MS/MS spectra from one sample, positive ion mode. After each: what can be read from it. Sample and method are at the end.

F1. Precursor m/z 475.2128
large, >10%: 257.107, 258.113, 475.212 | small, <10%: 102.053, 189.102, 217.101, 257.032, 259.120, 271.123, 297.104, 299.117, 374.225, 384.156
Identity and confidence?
Not annotated. RT = 8.8 min

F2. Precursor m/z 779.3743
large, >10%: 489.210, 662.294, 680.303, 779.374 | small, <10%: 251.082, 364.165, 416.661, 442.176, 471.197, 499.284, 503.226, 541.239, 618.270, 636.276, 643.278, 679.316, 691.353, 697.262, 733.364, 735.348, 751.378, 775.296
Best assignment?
No confident match or formula. RT = 8.9 min

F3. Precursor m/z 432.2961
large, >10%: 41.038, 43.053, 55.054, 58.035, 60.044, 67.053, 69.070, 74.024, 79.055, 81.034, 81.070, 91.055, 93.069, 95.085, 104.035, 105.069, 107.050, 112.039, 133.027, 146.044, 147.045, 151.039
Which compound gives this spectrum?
Ion formula probably C22H42NO7+. RT = 8.5 min.
Annotated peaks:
- m/z 151.039 C8H7O3+
- m/z 147.045 C9H7O2+
- m/z 146.044 C5H8NO4+
- m/z 112.039 C5H6NO2+
- m/z 107.050 C7H7O+
- m/z 105.069 C8H9+
- m/z 104.035 C3H6NO3+
- m/z 95.085 C7H11+
- m/z 93.069 C7H9+
- m/z 81.070 C6H9+
- m/z 81.034 C5H5O+
- m/z 79.055 C6H7+
- m/z 74.024 C2H4NO2+
- m/z 69.070 C5H9+
- m/z 67.053 C5H7+
- m/z 60.044 C2H6NO+
- m/z 55.054 C4H7+
- m/z 43.053 C3H7+
- m/z 41.038 C3H5+

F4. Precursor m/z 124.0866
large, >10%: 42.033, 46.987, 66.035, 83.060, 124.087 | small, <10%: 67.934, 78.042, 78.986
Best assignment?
Ion formula C6H10N3+; adduct and structure open. RT = 8.6 min.
Annotated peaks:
- m/z 124.087 C6H10N3+ precursor
- m/z 83.060 C4H7N2+ (loss of C2H3N)
- m/z 42.033 C2H4N+ (loss of C4H6N2)

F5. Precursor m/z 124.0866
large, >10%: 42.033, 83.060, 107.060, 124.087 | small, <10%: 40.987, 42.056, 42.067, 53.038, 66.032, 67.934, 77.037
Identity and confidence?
Ion formula C6H10N3+; adduct and structure open. RT = 8.5 min.
Annotated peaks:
- m/z 124.087 C6H10N3+ precursor
- m/z 107.060 C6H7N2+ (loss of NH3)
- m/z 83.060 C4H7N2+ (loss of C2H3N)
- m/z 53.038 C4H5+ (loss of C2H5N3)
- m/z 42.033 C2H4N+ (loss of C4H6N2)

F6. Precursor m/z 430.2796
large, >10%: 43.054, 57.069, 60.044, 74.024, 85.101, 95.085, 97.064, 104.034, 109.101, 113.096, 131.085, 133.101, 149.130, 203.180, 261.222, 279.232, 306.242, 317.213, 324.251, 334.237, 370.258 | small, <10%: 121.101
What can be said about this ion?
C22H40NO7+; most likely C22H39NO7 as [M+H]+. No structure assigned. RT = 8.2 min.
Annotated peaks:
- m/z 370.258 C20H36NO5+ (loss of C2H4O2)
- m/z 334.237 C20H32NO3+ (loss of C2H8O4)
- m/z 324.251 C19H34NO3+ (loss of C3H6O4)
- m/z 306.242 C19H32NO2+ (loss of C3H8O5)
- m/z 261.222 C18H29O+ (loss of C4H11NO6)
- m/z 203.180 C15H23+
- m/z 133.101 C10H13+
- m/z 131.085 C10H11+
- m/z 121.101 C9H13+
- m/z 113.096 C7H13O+
- m/z 109.101 C8H13+
- m/z 104.034 C3H6NO3+
- m/z 97.064 C6H9O+
- m/z 95.085 C7H11+
- m/z 85.101 C6H13+
- m/z 74.024 C2H4NO2+
- m/z 60.044 C2H6NO+
- m/z 57.069 C4H9+
- m/z 43.054 C3H7+
Structure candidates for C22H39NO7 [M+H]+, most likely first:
- CCCCCCC(=O)CCCCCCC=CC(OC(C)=O)C(O)C(O)C(N)C(=O)O (in silico) 0.11
- CCCCCCC(=O)CCCCCCC=CC(O)C(OC(C)=O)C(O)C(N)C(=O)O (in silico) 0.04
- other 0.85

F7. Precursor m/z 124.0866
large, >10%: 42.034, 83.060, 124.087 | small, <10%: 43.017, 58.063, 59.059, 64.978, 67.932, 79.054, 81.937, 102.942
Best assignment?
Ion formula C6H10N3+; adduct and structure open. RT = 8.6 min.
Annotated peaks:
- m/z 124.087 C6H10N3+ precursor
- m/z 83.060 C4H7N2+ (loss of C2H3N)
- m/z 42.034 C2H4N+ (loss of C4H6N2)

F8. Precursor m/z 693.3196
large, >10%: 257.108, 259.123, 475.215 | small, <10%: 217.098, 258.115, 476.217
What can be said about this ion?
No confident match or formula. RT = 8.7 min

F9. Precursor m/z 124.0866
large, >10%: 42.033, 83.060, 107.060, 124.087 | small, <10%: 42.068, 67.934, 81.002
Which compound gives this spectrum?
Ion formula C6H10N3+; adduct and structure open. RT = 8.6 min.
Annotated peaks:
- m/z 124.087 C6H10N3+ precursor
- m/z 107.060 C6H7N2+ (loss of NH3)
- m/z 83.060 C4H7N2+ (loss of C2H3N)
- m/z 42.033 C2H4N+ (loss of C4H6N2)

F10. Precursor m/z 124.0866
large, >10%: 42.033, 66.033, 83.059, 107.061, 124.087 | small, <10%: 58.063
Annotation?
Ion formula C6H10N3+; adduct and structure open. RT = 8.6 min.
Annotated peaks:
- m/z 124.087 C6H10N3+ precursor
- m/z 107.061 C6H7N2+ (loss of NH3)
- m/z 83.059 C4H7N2+ (loss of C2H3N)
- m/z 66.033 C4H4N+ (loss of C2H6N2)
- m/z 42.033 C2H4N+ (loss of C4H6N2)

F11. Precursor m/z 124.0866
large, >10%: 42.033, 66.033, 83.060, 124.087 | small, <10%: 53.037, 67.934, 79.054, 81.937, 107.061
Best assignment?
Ion formula C6H10N3+; adduct and structure open. RT = 8.3 min.
Annotated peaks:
- m/z 124.087 C6H10N3+ precursor
- m/z 83.060 C4H7N2+ (loss of C2H3N)
- m/z 66.033 C4H4N+ (loss of C2H6N2)
- m/z 42.033 C2H4N+ (loss of C4H6N2)

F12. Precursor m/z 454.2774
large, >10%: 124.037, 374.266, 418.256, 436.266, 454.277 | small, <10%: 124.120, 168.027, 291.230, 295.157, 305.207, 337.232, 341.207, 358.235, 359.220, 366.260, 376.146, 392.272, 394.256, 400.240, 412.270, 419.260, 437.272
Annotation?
[M+Na]+ of C22H41NO7. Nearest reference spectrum 4-acetyloxy-2-amino-3,5,14-trihydroxyicos-6-enoic acid, C(=O)(O)C(N)C(O)C(OC(C)=O)C(O)C=CCCCCCCC(O)CCCCCC; the fit is partial, so an isomer is as likely. Chain isomers are possible. RT = 8.4 min.
Annotated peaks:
- m/z 454.277 C22H41NNaO7+ precursor
- m/z 436.266 C22H39NNaO6+ (loss of H2O)
- m/z 412.270 C22H38NO6+ (loss of H3NaO)
- m/z 394.256 C20H37NNaO5+ (loss of C2H4O2)
- m/z 374.266 C21H37NNaO3+ (loss of CH4O4)
- m/z 359.220 C22H31O4+ (loss of H10NNaO3)
- m/z 168.027 C5H7NNaO4+
- m/z 124.037 C4H7NNaO2+

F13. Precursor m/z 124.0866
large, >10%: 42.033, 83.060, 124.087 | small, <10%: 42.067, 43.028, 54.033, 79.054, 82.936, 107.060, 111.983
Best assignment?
Ion formula C6H10N3+; adduct and structure open. RT = 8.2 min.
Annotated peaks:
- m/z 124.087 C6H10N3+ precursor
- m/z 107.060 C6H7N2+ (loss of NH3)
- m/z 83.060 C4H7N2+ (loss of C2H3N)
- m/z 54.033 C3H4N+ (loss of C3H6N2)
- m/z 42.033 C2H4N+ (loss of C4H6N2)

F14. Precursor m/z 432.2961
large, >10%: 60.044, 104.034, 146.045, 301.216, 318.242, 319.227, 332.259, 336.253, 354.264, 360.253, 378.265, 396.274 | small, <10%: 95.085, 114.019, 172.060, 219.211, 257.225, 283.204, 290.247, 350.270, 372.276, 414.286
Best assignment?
C22H42NO7+; most likely C22H41NO7 as [M+H]+. No structure assigned. RT = 8.4 min.
Annotated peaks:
- m/z 414.286 C22H40NO6+ (loss of H2O)
- m/z 396.274 C22H38NO5+ (loss of 2 H2O)
- m/z 360.253 C22H34NO3+ (loss of H8O4)
- m/z 354.264 C20H36NO4+ (loss of C2H6O3)
- m/z 336.253 C20H34NO3+ (loss of C2H8O4)
- m/z 332.259 C21H34NO2+ (loss of CH8O5)
- m/z 319.227 C20H31O3+ (loss of C2H11NO4)
- m/z 318.242 C20H32NO2+ (loss of C2H10O5)
- m/z 301.216 C20H29O2+ (loss of C2H13NO5)
- m/z 290.247 C19H32NO+ (loss of C3H10O6)
- m/z 283.204 C20H27O+ (loss of C2H15NO6)
- m/z 257.225 C19H29+ (loss of C3H13NO7)
- m/z 219.211 C16H27+
- m/z 172.060 C7H10NO4+
- m/z 146.045 C5H8NO4+
- m/z 114.019 C4H4NO3+
- m/z 104.034 C3H6NO3+
- m/z 95.085 C7H11+
- m/z 60.044 C2H6NO+
Structure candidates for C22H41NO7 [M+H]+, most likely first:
- Sphingofungin D, CCCCCCC(O)CCCCCCC=CC(O)C(O)C(O)C(NC(C)=O)C(=O)O 0.09
- 4-acetyloxy-2-amino-3,5,14-trihydroxyicos-6-enoic acid, CCCCCCC(O)CCCCCCC=CC(O)C(OC(C)=O)C(O)C(N)C(=O)O 0.09
- other 0.82

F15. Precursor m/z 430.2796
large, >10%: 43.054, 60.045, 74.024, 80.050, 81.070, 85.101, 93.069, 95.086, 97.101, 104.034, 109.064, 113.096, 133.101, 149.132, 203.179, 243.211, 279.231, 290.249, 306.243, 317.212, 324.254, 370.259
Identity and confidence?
C22H40NO7+; most likely C22H39NO7 as [M+H]+. No structure assigned. RT = 8.2 min.
Annotated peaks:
- m/z 370.259 C20H36NO5+ (loss of C2H4O2)
- m/z 317.212 C20H29O3+ (loss of C2H11NO4)
- m/z 279.231 C18H31O2+ (loss of C4H9NO5)
- m/z 203.179 C15H23+
- m/z 149.132 C11H17+
- m/z 133.101 C10H13+
- m/z 113.096 C7H13O+
- m/z 109.064 C7H9O+
- m/z 104.034 C3H6NO3+
- m/z 97.101 C7H13+
- m/z 95.086 C7H11+
- m/z 93.069 C7H9+
- m/z 85.101 C6H13+
- m/z 81.070 C6H9+
- m/z 80.050 C5H6N+
- m/z 74.024 C2H4NO2+
- m/z 60.045 C2H6NO+
- m/z 43.054 C3H7+
Structure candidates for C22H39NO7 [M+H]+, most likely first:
- CCCCCCC(=O)CCCCCCC=CC(OC(C)=O)C(O)C(O)C(N)C(=O)O (in silico) 0.11
- CCCCCCC(=O)CCCCCCC=CC(O)C(OC(C)=O)C(O)C(N)C(=O)O (in silico) 0.04
- other 0.85

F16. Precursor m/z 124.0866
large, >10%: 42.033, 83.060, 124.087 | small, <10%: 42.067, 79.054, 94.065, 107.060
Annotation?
Ion formula C6H10N3+; adduct and structure open. RT = 8.5 min.
Annotated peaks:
- m/z 124.087 C6H10N3+ precursor
- m/z 107.060 C6H7N2+ (loss of NH3)
- m/z 83.060 C4H7N2+ (loss of C2H3N)
- m/z 42.033 C2H4N+ (loss of C4H6N2)

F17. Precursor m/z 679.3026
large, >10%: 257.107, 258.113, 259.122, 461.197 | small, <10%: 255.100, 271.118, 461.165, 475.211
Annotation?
No confident match or formula. RT = 8.3 min

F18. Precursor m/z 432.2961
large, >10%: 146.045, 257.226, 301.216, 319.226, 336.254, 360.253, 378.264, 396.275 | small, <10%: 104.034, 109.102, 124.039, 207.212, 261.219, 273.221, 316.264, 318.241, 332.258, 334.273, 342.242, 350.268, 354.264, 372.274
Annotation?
C22H42NO7+; most likely C22H41NO7 as [M+H]+. No structure assigned. RT = 8.4 min.
Annotated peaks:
- m/z 396.275 C22H38NO5+ (loss of 2 H2O)
- m/z 378.264 C22H36NO4+ (loss of 3 H2O)
- m/z 360.253 C22H34NO3+ (loss of H8O4)
- m/z 354.264 C20H36NO4+ (loss of C2H6O3)
- m/z 350.268 C21H36NO3+ (loss of CH6O4)
- m/z 336.254 C20H34NO3+ (loss of C2H8O4)
- m/z 334.273 C21H36NO2+ (loss of CH6O5)
- m/z 332.258 C21H34NO2+ (loss of CH8O5)
- m/z 319.226 C20H31O3+ (loss of C2H11NO4)
- m/z 318.241 C20H32NO2+ (loss of C2H10O5)
- m/z 301.216 C20H29O2+ (loss of C2H13NO5)
- m/z 257.226 C19H29+ (loss of C3H13NO7)
- m/z 146.045 C5H8NO4+
- m/z 104.034 C3H6NO3+
Structure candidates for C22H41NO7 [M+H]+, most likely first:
- Sphingofungin D, CCCCCCC(O)CCCCCCC=CC(O)C(O)C(O)C(NC(C)=O)C(=O)O 0.09
- 4-acetyloxy-2-amino-3,5,14-trihydroxyicos-6-enoic acid, CCCCCCC(O)CCCCCCC=CC(O)C(OC(C)=O)C(O)C(N)C(=O)O 0.09
- other 0.82

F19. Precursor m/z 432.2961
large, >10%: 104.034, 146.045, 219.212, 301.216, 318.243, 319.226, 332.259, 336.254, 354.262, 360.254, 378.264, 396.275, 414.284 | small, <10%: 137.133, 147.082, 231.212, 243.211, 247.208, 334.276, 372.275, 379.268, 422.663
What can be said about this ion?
C22H42NO7+; most likely C22H41NO7 as [M+H]+. No structure assigned. RT = 8.5 min.
Annotated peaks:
- m/z 414.284 C22H40NO6+ (loss of H2O)
- m/z 396.275 C22H38NO5+ (loss of 2 H2O)
- m/z 378.264 C22H36NO4+ (loss of 3 H2O)
- m/z 372.275 C20H38NO5+ (loss of C2H4O2)
- m/z 360.254 C22H34NO3+ (loss of H8O4)
- m/z 354.262 C20H36NO4+ (loss of C2H6O3)
- m/z 332.259 C21H34NO2+ (loss of CH8O5)
- m/z 319.226 C20H31O3+ (loss of C2H11NO4)
- m/z 318.243 C20H32NO2+ (loss of C2H10O5)
- m/z 301.216 C20H29O2+ (loss of C2H13NO5)
- m/z 146.045 C5H8NO4+
- m/z 104.034 C3H6NO3+
Structure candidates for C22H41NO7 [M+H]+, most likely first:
- Sphingofungin D, CCCCCCC(O)CCCCCCC=CC(O)C(O)C(O)C(NC(C)=O)C(=O)O 0.09
- 4-acetyloxy-2-amino-3,5,14-trihydroxyicos-6-enoic acid, CCCCCCC(O)CCCCCCC=CC(O)C(OC(C)=O)C(O)C(N)C(=O)O 0.09
- other 0.82

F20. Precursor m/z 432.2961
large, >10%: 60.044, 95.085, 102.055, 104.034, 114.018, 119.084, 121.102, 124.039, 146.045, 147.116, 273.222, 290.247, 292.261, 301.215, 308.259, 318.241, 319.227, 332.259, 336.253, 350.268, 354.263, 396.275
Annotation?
C22H42NO7+; most likely C22H41NO7 as [M+H]+. No structure assigned. Likely class: Fatty Acyls. RT = 8.4 min.
Annotated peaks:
- m/z 396.275 C22H38NO5+ (loss of 2 H2O)
- m/z 354.263 C20H36NO4+ (loss of C2H6O3)
- m/z 350.268 C21H36NO3+ (loss of CH6O4)
- m/z 336.253 C20H34NO3+ (loss of C2H8O4)
- m/z 318.241 C20H32NO2+ (loss of C2H10O5)
- m/z 308.259 C19H34NO2+ (loss of C3H8O5)
- m/z 301.215 C20H29O2+ (loss of C2H13NO5)
- m/z 290.247 C19H32NO+ (loss of C3H10O6)
- m/z 147.116 C11H15+
- m/z 146.045 C5H8NO4+
- m/z 124.039 C6H6NO2+
- m/z 114.018 C4H4NO3+
- m/z 104.034 C3H6NO3+
- m/z 102.055 C4H8NO2+
- m/z 95.085 C7H11+
- m/z 60.044 C2H6NO+

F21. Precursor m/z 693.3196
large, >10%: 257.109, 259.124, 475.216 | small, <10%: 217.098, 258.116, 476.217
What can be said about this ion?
Unassigned. RT = 8.7 min

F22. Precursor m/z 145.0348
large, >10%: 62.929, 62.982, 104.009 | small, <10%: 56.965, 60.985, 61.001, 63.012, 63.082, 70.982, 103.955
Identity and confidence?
Not annotated. RT = 8.5 min

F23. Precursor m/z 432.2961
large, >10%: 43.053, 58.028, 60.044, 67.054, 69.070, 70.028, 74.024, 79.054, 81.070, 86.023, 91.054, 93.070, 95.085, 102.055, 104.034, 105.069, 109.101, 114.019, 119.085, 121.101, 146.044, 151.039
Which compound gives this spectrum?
C22H42NO7+; most likely C22H41NO7 as [M+H]+. No structure assigned. Likely class: Fatty Acyls. RT = 8.4 min.
Annotated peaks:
- m/z 151.039 C8H7O3+
- m/z 146.044 C5H8NO4+
- m/z 121.101 C9H13+
- m/z 119.085 C9H11+
- m/z 114.019 C4H4NO3+
- m/z 109.101 C8H13+
- m/z 105.069 C8H9+
- m/z 104.034 C3H6NO3+
- m/z 102.055 C4H8NO2+
- m/z 95.085 C7H11+
- m/z 93.070 C7H9+
- m/z 91.054 C7H7+
- m/z 86.023 C3H4NO2+
- m/z 81.070 C6H9+
- m/z 79.054 C6H7+
- m/z 74.024 C2H4NO2+
- m/z 70.028 C3H4NO+
- m/z 69.070 C5H9+
- m/z 67.054 C5H7+
- m/z 60.044 C2H6NO+
- m/z 58.028 C2H4NO+
- m/z 43.053 C3H7+
Structure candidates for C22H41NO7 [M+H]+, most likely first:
- 4-acetyloxy-2-amino-3,5,14-trihydroxyicos-6-enoic acid, CCCCCCC(O)CCCCCCC=CC(O)C(OC(C)=O)C(O)C(N)C(=O)O 0.14
- Sphingofungin C, CCCCCCC(O)CCCCCCC=CC(OC(C)=O)C(O)C(O)C(N)C(=O)O 0.07
- other 0.79

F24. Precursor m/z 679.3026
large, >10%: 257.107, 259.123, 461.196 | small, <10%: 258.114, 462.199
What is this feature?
No confident match or formula. RT = 8.3 min

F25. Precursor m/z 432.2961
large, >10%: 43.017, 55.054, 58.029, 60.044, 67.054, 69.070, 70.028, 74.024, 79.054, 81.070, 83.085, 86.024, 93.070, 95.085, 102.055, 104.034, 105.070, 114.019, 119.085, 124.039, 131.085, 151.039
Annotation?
C22H42NO7+; most likely C22H41NO7 as [M+H]+. No structure assigned. Likely class: Fatty Acyls. RT = 8.4 min.
Annotated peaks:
- m/z 151.039 C8H7O3+
- m/z 131.085 C10H11+
- m/z 124.039 C6H6NO2+
- m/z 119.085 C9H11+
- m/z 114.019 C4H4NO3+
- m/z 105.070 C8H9+
- m/z 104.034 C3H6NO3+
- m/z 102.055 C4H8NO2+
- m/z 95.085 C7H11+
- m/z 93.070 C7H9+
- m/z 86.024 C3H4NO2+
- m/z 83.085 C6H11+
- m/z 81.070 C6H9+
- m/z 79.054 C6H7+
- m/z 74.024 C2H4NO2+
- m/z 70.028 C3H4NO+
- m/z 69.070 C5H9+
- m/z 67.054 C5H7+
- m/z 60.044 C2H6NO+
- m/z 58.029 C2H4NO+
- m/z 55.054 C4H7+
- m/z 43.017 C2H3O+
Structure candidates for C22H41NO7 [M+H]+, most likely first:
- 4-acetyloxy-2-amino-3,5,14-trihydroxyicos-6-enoic acid, CCCCCCC(O)CCCCCCC=CC(O)C(OC(C)=O)C(O)C(N)C(=O)O 0.14
- Sphingofungin C, CCCCCCC(O)CCCCCCC=CC(OC(C)=O)C(O)C(O)C(N)C(=O)O 0.07
- other 0.79

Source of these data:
Source: Aspergillus section Flavi
Mass spectrometer: Agilent Quadrupole Time-of-Flight LC/MS
Study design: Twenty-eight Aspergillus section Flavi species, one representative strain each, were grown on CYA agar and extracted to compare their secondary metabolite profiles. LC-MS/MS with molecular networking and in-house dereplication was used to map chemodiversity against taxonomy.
Medium: Czapek yeast agar (CYA)
Time: 7 days
Extract: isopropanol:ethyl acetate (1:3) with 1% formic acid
Material: agar culture plugs
Data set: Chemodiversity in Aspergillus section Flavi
